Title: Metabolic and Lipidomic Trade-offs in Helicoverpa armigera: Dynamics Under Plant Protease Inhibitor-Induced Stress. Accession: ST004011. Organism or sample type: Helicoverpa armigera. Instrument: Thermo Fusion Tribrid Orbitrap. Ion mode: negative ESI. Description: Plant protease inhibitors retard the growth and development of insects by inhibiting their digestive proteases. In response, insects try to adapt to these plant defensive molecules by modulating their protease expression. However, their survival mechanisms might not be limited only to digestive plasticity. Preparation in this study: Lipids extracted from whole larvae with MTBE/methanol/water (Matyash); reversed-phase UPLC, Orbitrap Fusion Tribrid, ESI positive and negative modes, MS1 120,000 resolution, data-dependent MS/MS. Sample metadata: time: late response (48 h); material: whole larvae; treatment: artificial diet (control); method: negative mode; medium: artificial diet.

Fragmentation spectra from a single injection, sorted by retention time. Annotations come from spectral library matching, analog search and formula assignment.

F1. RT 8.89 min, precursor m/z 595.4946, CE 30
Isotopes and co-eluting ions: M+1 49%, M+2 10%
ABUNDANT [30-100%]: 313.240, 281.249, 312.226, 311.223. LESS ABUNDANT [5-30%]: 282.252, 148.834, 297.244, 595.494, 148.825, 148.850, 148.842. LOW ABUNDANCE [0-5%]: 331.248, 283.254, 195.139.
Composition C36H67O6-; not identified further. Confidence 0.93.
Peaks:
- 595.494 precursor
- 331.248 C18H35O5-
- 313.240 C18H33O4-
- 311.223 C18H31O4-
- 297.244 C18H33O3-
- 281.249 C18H33O2-

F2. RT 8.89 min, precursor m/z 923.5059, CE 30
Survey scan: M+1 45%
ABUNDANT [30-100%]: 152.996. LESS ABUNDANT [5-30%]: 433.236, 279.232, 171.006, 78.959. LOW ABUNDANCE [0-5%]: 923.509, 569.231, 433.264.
[M-H]- of C45H82O15P2. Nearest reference: *OCC(O)COP(=O)(O)OCC(O)COP(=O)(O)OCC(O)CO* with * = 2 chains, 36:4 in total; the fit is partial. Only the total of carbons and double bonds is known.
Peaks:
- 923.509 precursor
- 279.232 C18H31O2-
- 171.006 C3H8O6P-
- 152.996 C3H6O5P-
- 78.959 O3P-

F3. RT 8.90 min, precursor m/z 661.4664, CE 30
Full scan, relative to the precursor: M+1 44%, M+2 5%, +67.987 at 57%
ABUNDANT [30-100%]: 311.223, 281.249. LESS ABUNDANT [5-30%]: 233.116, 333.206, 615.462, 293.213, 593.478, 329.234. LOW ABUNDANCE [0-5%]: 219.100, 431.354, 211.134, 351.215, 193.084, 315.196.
Composition C37H66NaO8-; not identified further. This ion alone may not settle the call. Confidence 0.96.
Peaks:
- 615.462 C36H64NaO6- (loss of CH2O2)
- 329.234 C18H33O5-
- 311.223 C18H31O4-
- 293.213 C18H29O3-
- 281.249 C18H33O2-
- 233.116 C12H18NaO3-
- 219.100 C11H16NaO3-

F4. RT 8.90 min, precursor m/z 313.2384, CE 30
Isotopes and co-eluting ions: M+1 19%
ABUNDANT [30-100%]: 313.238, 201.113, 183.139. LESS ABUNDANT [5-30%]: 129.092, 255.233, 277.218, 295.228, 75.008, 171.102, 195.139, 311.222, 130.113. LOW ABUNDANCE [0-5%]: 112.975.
Composition C18H33O4-; not identified further. Possibly formed in the source. Confidence 1.00.
Peaks:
- 313.238 precursor
- 295.228 C18H31O3- (loss of H2O)
- 277.218 C18H29O2- (loss of 2 H2O)
- 255.233 C16H31O2- (loss of C2H2O2)
- 201.113 C10H17O4- (loss of C8H16)
- 195.139 C12H19O2- (loss of C6H14O2)
- 183.139 C11H19O2- (loss of C7H14O2)
- 171.102 C9H15O3- (loss of C9H18O)
- 129.092 C7H13O2- (loss of C11H20O2)
- 75.008 C2H3O3-

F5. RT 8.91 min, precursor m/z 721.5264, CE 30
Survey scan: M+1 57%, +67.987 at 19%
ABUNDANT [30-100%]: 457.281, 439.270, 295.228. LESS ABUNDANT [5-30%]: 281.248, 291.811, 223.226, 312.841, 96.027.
Composition C42H73O9-; not identified further. Confidence 0.92.
Peaks:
- 457.281 C24H41O8-
- 439.270 C24H39O7-
- 295.228 C18H31O3-
- 281.248 C18H33O2-
